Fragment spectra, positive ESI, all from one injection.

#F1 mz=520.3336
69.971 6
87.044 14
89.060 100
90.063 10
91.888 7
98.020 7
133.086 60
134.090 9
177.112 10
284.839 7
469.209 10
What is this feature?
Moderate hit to undecaethylene glycol, OCCOCCOCCOCCOCCOCCOCCOCCOCCOCCOCCO; C22H46O12 as [M+NH4]+. The formula is firmer than the structure. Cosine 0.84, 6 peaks. tR 138 s.
Peak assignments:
  177.112 C8H17O4+
  133.086 C6H13O3+
  89.060 C4H9O2+
  87.044 C4H7O2+

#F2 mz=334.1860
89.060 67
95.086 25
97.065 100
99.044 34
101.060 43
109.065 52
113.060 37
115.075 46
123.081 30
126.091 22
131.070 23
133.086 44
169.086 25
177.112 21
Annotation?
The ion is C15H28NO7+. tR 168 s.
Peak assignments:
  177.112 C8H17O4+
  169.086 C9H13O3+
  133.086 C6H13O3+
  131.070 C6H11O3+
  115.075 C6H11O2+
  113.060 C6H9O2+
  109.065 C7H9O+
  101.060 C5H9O2+
  99.044 C5H7O2+
  97.065 C6H9O+
  95.086 C7H11+
  89.060 C4H9O2+

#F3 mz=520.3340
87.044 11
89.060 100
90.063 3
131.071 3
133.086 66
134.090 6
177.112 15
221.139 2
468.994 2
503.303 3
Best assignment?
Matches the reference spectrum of undecaethylene glycol. Formula C22H46O12, ion [M+NH4]+, structure OCCOCCOCCOCCOCCOCCOCCOCCOCCOCCOCCO. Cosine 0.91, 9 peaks. tR 148 s.
Peak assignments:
  221.139 C10H21O5+ (*CCOCCOCCOCCOCCO)
  177.112 C8H17O4+ (*CCOCCOCCOCCO)
  133.086 C6H13O3+ (*CCOCCOCCO)
  131.071 C6H11O3+
  89.060 C4H9O2+ (*CCOCCO)
  87.044 C4H7O2+

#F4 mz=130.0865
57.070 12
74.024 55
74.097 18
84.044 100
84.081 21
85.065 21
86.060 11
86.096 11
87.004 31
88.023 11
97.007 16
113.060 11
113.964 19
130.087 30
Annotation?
The ion is C6H12NO2+. tR 91 s.
Peak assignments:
  130.087 C6H12NO2+ (precursor)
  113.060 C6H9O2+ loss of NH3
  86.096 C5H12N+ loss of CO2
  86.060 C4H8NO+ loss of C2H4O
  85.065 C5H9O+ loss of CH3NO
  84.081 C5H10N+ loss of CH2O2
  84.044 C4H6NO+ loss of C2H6O
  74.097 C4H12N+ loss of C2O2
  74.024 C2H4NO2+ loss of C4H8
  57.070 C4H9+ loss of C2H3NO2

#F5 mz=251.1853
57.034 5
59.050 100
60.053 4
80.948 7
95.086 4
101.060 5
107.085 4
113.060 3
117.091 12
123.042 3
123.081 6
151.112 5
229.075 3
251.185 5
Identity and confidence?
C12H27O5+; most likely C12H26O5 as [M+H]+. No structure assigned. tR 159 s.
Peak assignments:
  251.185 C12H27O5+ (precursor)
  151.112 C10H15O+
  117.091 C6H13O2+
  101.060 C5H9O2+
  95.086 C7H11+
  59.050 C3H7O+
  57.034 C3H5O+
Chance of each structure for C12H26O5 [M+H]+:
  Tetrapropylene glycol, CC(O)COC(C)COC(C)COC(C)CO, p=0.52
  CC(O)COC(C)COCC(C)OCC(C)O, p=0.05
  1-[2-[2-(2-hydroxypropoxy)propoxy]propoxy]propan-2-ol, CC(O)COCC(C)OCC(C)OCC(C)O, p=0.05
  CC(O)COCC(C)OC(C)COCC(C)O, p=0.05
  other, p=0.33

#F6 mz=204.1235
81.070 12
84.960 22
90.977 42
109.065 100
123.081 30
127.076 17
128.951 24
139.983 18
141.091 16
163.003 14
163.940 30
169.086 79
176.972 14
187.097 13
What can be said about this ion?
C9H18NO4+; most likely C9H14O4 as [M+NH4]+. No structure assigned. tR 125 s.
Peak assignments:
  187.097 C9H15O4+ loss of NH3
  169.086 C9H13O3+ loss of H2O + NH3
  141.091 C8H13O2+ loss of CH5NO2
  127.076 C7H11O2+ loss of C2H7NO2
  109.065 C7H9O+ loss of C2H9NO3
  81.070 C6H9+
Chance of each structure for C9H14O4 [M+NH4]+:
  1,1-Cyclopentanediacetic acid, O=C(O)CC1(CC(=O)O)CCCC1, p=0.35
  other, p=0.65

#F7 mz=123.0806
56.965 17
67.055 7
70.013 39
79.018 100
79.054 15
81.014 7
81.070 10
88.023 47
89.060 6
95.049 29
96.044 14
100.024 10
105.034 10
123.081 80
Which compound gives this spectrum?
C8H11O+; most likely C8H10O as [M+H]+. No structure assigned. tR 162 s.
Peak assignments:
  95.049 C6H7O+ loss of C2H4
  81.070 C6H9+ loss of C2H2O
  79.054 C6H7+ loss of C2H4O
  79.018 C5H3O+ loss of C3H8
  67.055 C5H7+ loss of C3H4O

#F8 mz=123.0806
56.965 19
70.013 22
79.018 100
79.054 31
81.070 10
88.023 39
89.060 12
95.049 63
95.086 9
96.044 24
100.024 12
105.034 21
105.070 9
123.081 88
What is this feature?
C8H11O+; most likely C8H10O as [M+H]+. No structure assigned. tR 140 s.
Peak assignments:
  105.070 C8H9+ loss of H2O
  95.086 C7H11+ loss of CO
  95.049 C6H7O+ loss of C2H4
  81.070 C6H9+ loss of C2H2O
  79.054 C6H7+ loss of C2H4O
  79.018 C5H3O+ loss of C3H8

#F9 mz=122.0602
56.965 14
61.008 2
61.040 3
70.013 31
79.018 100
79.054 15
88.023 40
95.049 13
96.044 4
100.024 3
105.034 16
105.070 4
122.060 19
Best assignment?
The ion is C7H8NO+. tR 127 s.
Peak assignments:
  122.060 C7H8NO+ (precursor)
  105.034 C7H5O+ loss of NH3
  95.049 C6H7O+ loss of HCN
  79.054 C6H7+ loss of HNCO
  79.018 C5H3O+ loss of C2H5N

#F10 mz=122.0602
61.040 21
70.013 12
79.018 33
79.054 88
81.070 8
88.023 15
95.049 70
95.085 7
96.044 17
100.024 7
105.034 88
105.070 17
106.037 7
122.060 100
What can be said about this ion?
C7H8NO+; most likely C7H7NO as [M+H]+. No structure assigned. tR 105 s.
Peak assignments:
  122.060 C7H8NO+ (precursor)
  105.034 C7H5O+ loss of NH3
  96.044 C5H6NO+ loss of C2H2
  95.049 C6H7O+ loss of HCN
  79.054 C6H7+ loss of HNCO
  79.018 C5H3O+ loss of C2H5N
Chance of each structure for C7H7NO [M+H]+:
  Benzamide, NC(=O)c1ccccc1, p=0.37
  other, p=0.63

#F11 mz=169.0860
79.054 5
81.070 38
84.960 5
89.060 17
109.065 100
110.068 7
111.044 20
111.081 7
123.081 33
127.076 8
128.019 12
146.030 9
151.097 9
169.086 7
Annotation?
The ion is C9H13O3+. tR 140 s.
Peak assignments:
  169.086 C9H13O3+ (precursor)
  127.076 C7H11O2+ loss of C2H2O
  111.081 C7H11O+ loss of C2H2O2
  111.044 C6H7O2+ loss of C3H6O
  109.065 C7H9O+ loss of C2H4O2
  89.060 C4H9O2+ loss of C5H4O
  81.070 C6H9+ loss of C3H4O3
  79.054 C6H7+ loss of C3H6O3

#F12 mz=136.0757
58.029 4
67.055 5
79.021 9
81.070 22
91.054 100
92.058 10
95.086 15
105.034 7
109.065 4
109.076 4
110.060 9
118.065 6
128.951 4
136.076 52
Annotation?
The ion is C8H10NO+. tR 129 s.
Peak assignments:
  136.076 C8H10NO+ (precursor)
  118.065 C8H8N+ loss of H2O
  110.060 C6H8NO+ loss of C2H2
  109.065 C7H9O+ loss of HCN
  105.034 C7H5O+ loss of CH5N
  91.054 C7H7+ loss of CH3NO
  81.070 C6H9+ loss of C2HNO
  67.055 C5H7+ loss of C3H3NO
  58.029 C2H4NO+ loss of C6H6

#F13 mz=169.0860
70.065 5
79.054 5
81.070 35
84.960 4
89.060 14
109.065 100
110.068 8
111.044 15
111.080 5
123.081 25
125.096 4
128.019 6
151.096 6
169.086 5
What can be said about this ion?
The ion is C9H13O3+. tR 88 s.
Peak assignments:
  169.086 C9H13O3+ (precursor)
  125.096 C8H13O+ loss of CO2
  111.080 C7H11O+ loss of C2H2O2
  111.044 C6H7O2+ loss of C3H6O
  109.065 C7H9O+ loss of C2H4O2
  89.060 C4H9O2+ loss of C5H4O
  81.070 C6H9+ loss of C3H4O3
  79.054 C6H7+ loss of C3H6O3

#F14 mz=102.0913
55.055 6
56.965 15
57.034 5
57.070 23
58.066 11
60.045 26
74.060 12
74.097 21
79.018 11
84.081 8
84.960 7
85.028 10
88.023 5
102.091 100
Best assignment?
The ion is C5H12NO+. tR 95 s.
Peak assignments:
  102.091 C5H12NO+ (precursor)
  84.081 C5H10N+ loss of H2O
  74.097 C4H12N+ loss of CO
  74.060 C3H8NO+ loss of C2H4
  60.045 C2H6NO+ loss of C3H6
  58.066 C3H8N+ loss of C2H4O
  57.070 C4H9+ loss of CH3NO
  57.034 C3H5O+ loss of C2H7N
  55.055 C4H7+ loss of CH5NO

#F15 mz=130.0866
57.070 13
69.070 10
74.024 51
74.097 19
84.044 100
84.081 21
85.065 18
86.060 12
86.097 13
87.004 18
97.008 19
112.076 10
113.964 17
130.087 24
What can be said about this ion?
The ion is C6H12NO2+. tR 119 s.
Peak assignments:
  130.087 C6H12NO2+ (precursor)
  112.076 C6H10NO+ loss of H2O
  86.097 C5H12N+ loss of CO2
  86.060 C4H8NO+ loss of C2H4O
  85.065 C5H9O+ loss of CH3NO
  84.081 C5H10N+ loss of CH2O2
  84.044 C4H6NO+ loss of C2H6O
  74.097 C4H12N+ loss of C2O2
  74.024 C2H4NO2+ loss of C4H8
  69.070 C5H9+ loss of CH3NO2
  57.070 C4H9+ loss of C2H3NO2
Chance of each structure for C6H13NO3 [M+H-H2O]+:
  CC(C)C(O)C(N)C(=O)O, p=0.06
  Hydroxyisoleucine, CC(O)C(C)C(N)C(=O)O, p=0.04
  other, p=0.90

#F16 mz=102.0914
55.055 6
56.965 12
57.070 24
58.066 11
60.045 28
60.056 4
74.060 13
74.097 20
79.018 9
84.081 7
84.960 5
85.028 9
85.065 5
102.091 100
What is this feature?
The ion is C5H12NO+. tR 84 s.
Peak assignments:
  102.091 C5H12NO+ (precursor)
  85.065 C5H9O+ loss of NH3
  84.081 C5H10N+ loss of H2O
  74.097 C4H12N+ loss of CO
  74.060 C3H8NO+ loss of C2H4
  60.045 C2H6NO+ loss of C3H6
  58.066 C3H8N+ loss of C2H4O
  57.070 C4H9+ loss of CH3NO
  55.055 C4H7+ loss of CH5NO

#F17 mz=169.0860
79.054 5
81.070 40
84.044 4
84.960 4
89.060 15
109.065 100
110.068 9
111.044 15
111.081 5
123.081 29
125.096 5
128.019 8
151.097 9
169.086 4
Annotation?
The ion is C9H13O3+. tR 109 s.
Peak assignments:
  169.086 C9H13O3+ (precursor)
  125.096 C8H13O+ loss of CO2
  111.081 C7H11O+ loss of C2H2O2
  111.044 C6H7O2+ loss of C3H6O
  109.065 C7H9O+ loss of C2H4O2
  89.060 C4H9O2+ loss of C5H4O
  81.070 C6H9+ loss of C3H4O3
  79.054 C6H7+ loss of C3H6O3

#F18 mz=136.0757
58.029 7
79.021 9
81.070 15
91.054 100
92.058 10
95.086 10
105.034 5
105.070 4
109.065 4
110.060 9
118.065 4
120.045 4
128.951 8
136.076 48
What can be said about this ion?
The ion is C8H10NO+. tR 118 s.
Peak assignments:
  136.076 C8H10NO+ (precursor)
  110.060 C6H8NO+ loss of C2H2
  109.065 C7H9O+ loss of HCN
  105.034 C7H5O+ loss of CH5N
  91.054 C7H7+ loss of CH3NO
  81.070 C6H9+ loss of C2HNO
  58.029 C2H4NO+ loss of C6H6

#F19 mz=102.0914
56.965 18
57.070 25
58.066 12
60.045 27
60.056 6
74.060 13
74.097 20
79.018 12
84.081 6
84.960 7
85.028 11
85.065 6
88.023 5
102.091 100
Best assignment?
The ion is C5H12NO+. tR 109 s.
Peak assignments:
  102.091 C5H12NO+ (precursor)
  85.065 C5H9O+ loss of NH3
  84.081 C5H10N+ loss of H2O
  74.097 C4H12N+ loss of CO
  74.060 C3H8NO+ loss of C2H4
  60.045 C2H6NO+ loss of C3H6
  58.066 C3H8N+ loss of C2H4O
  57.070 C4H9+ loss of CH3NO

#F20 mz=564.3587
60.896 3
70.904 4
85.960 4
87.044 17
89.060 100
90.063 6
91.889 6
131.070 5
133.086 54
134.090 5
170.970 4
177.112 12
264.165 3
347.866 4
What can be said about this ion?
C24H50O13, [M+NH4]+: dodecaethylene glycol or an isomer (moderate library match). OCCOCCOCCOCCOCCOCCOCCOCCOCCOCCOCCOCCO. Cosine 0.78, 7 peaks. tR 150 s.
Peak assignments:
  177.112 C8H17O4+
  133.086 C6H13O3+
  131.070 C6H11O3+
  89.060 C4H9O2+
  87.044 C4H7O2+

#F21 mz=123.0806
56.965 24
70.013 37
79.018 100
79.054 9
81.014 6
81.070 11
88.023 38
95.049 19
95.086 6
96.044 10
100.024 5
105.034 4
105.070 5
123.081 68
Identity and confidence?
C8H11O+; most likely C8H10O as [M+H]+. No structure assigned. tR 173 s.
Peak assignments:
  105.070 C8H9+ loss of H2O
  95.086 C7H11+ loss of CO
  95.049 C6H7O+ loss of C2H4
  81.070 C6H9+ loss of C2H2O
  79.054 C6H7+ loss of C2H4O
  79.018 C5H3O+ loss of C3H8

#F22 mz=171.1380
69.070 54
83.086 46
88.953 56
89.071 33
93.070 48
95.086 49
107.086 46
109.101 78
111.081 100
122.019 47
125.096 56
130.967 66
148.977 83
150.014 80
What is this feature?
C10H19O2+; most likely C10H18O2 as [M+H]+. No structure assigned. tR 177 s.
Peak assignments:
  125.096 C8H13O+ loss of C2H6O
  111.081 C7H11O+ loss of C3H8O
  109.101 C8H13+ loss of C2H6O2
  107.086 C8H11+ loss of C2H8O2
  95.086 C7H11+ loss of C3H8O2
  93.070 C7H9+ loss of C3H10O2
  83.086 C6H11+ loss of C4H8O2
  69.070 C5H9+

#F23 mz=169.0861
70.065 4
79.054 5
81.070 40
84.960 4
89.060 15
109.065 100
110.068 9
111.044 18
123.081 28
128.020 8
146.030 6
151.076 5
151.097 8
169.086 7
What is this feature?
The ion is C9H13O3+. tR 120 s.
Peak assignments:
  169.086 C9H13O3+ (precursor)
  151.076 C9H11O2+ loss of H2O
  111.044 C6H7O2+ loss of C3H6O
  109.065 C7H9O+ loss of C2H4O2
  89.060 C4H9O2+ loss of C5H4O
  81.070 C6H9+ loss of C3H4O3
  79.054 C6H7+ loss of C3H6O3

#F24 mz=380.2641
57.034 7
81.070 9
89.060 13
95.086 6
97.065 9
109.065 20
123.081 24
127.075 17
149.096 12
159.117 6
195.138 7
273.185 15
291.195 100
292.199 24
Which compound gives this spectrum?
C18H38NO7+; most likely C18H34O7 as [M+NH4]+. No structure assigned. tR 174 s.
Peak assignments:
  291.195 C18H27O3+ loss of H11NO4
  195.138 C12H19O2+
  159.117 C12H15+
  149.096 C10H13O+
  127.075 C7H11O2+
  109.065 C7H9O+
  97.065 C6H9O+
  95.086 C7H11+
  89.060 C4H9O2+
  81.070 C6H9+
  57.034 C3H5O+

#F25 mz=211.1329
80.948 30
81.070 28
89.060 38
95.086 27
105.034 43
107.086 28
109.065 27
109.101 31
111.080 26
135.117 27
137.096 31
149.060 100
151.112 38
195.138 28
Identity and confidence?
The ion is best explained as C12H19O3+. tR 161 s.
Peak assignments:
  151.112 C10H15O+ loss of C2H4O2
  149.060 C9H9O2+ loss of C3H10O
  137.096 C9H13O+ loss of C3H6O2
  135.117 C10H15+ loss of C2H4O3
  111.080 C7H11O+
  109.101 C8H13+
  109.065 C7H9O+
  107.086 C8H11+
  105.034 C7H5O+
  95.086 C7H11+
  81.070 C6H9+

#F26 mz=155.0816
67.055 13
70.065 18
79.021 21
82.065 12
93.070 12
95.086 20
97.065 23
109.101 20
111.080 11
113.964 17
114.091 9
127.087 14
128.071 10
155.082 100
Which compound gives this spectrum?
The ion is C7H11N2O2+. tR 99 s.
Peak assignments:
  155.082 C7H11N2O2+ (precursor)
  128.071 C6H10NO2+ loss of HCN
  127.087 C6H11N2O+ loss of CO
  97.065 C6H9O+ loss of CH2N2O
  82.065 C5H8N+ loss of C2H3NO2
  70.065 C4H8N+ loss of C3H3NO2
  67.055 C5H7+ loss of C2H4N2O2

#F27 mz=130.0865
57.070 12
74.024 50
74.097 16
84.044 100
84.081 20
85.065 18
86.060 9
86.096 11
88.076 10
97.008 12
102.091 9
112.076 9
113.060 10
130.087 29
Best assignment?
The ion is C6H12NO2+. tR 80 s.
Peak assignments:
  130.087 C6H12NO2+ (precursor)
  113.060 C6H9O2+ loss of NH3
  112.076 C6H10NO+ loss of H2O
  102.091 C5H12NO+ loss of CO
  88.076 C4H10NO+ loss of C2H2O
  86.096 C5H12N+ loss of CO2
  86.060 C4H8NO+ loss of C2H4O
  85.065 C5H9O+ loss of CH3NO
  84.081 C5H10N+ loss of CH2O2
  84.044 C4H6NO+ loss of C2H6O
  74.097 C4H12N+ loss of C2O2
  74.024 C2H4NO2+ loss of C4H8
  57.070 C4H9+ loss of C2H3NO2

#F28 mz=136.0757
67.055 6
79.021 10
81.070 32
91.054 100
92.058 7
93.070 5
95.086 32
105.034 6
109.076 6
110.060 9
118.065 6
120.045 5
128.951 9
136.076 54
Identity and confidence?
The ion is C8H10NO+. tR 140 s.
Peak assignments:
  136.076 C8H10NO+ (precursor)
  120.045 C7H6NO+ loss of CH4
  118.065 C8H8N+ loss of H2O
  110.060 C6H8NO+ loss of C2H2
  105.034 C7H5O+ loss of CH5N
  93.070 C7H9+ loss of HNCO
  91.054 C7H7+ loss of CH3NO
  81.070 C6H9+ loss of C2HNO
  67.055 C5H7+ loss of C3H3NO

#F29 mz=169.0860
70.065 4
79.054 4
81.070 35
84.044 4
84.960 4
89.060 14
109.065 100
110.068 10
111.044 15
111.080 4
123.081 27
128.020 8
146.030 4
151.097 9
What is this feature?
The ion is C9H13O3+. tR 98 s.
Peak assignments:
  111.080 C7H11O+ loss of C2H2O2
  111.044 C6H7O2+ loss of C3H6O
  109.065 C7H9O+ loss of C2H4O2
  89.060 C4H9O2+ loss of C5H4O
  81.070 C6H9+ loss of C3H4O3
  79.054 C6H7+ loss of C3H6O3

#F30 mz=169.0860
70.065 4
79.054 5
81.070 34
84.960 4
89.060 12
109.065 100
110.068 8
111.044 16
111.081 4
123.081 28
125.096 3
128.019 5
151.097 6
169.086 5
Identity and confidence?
The ion is C9H13O3+. tR 77 s.
Peak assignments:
  169.086 C9H13O3+ (precursor)
  111.044 C6H7O2+ loss of C3H6O
  109.065 C7H9O+ loss of C2H4O2
  89.060 C4H9O2+ loss of C5H4O
  81.070 C6H9+ loss of C3H4O3
  79.054 C6H7+ loss of C3H6O3

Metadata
Sample: blank injection
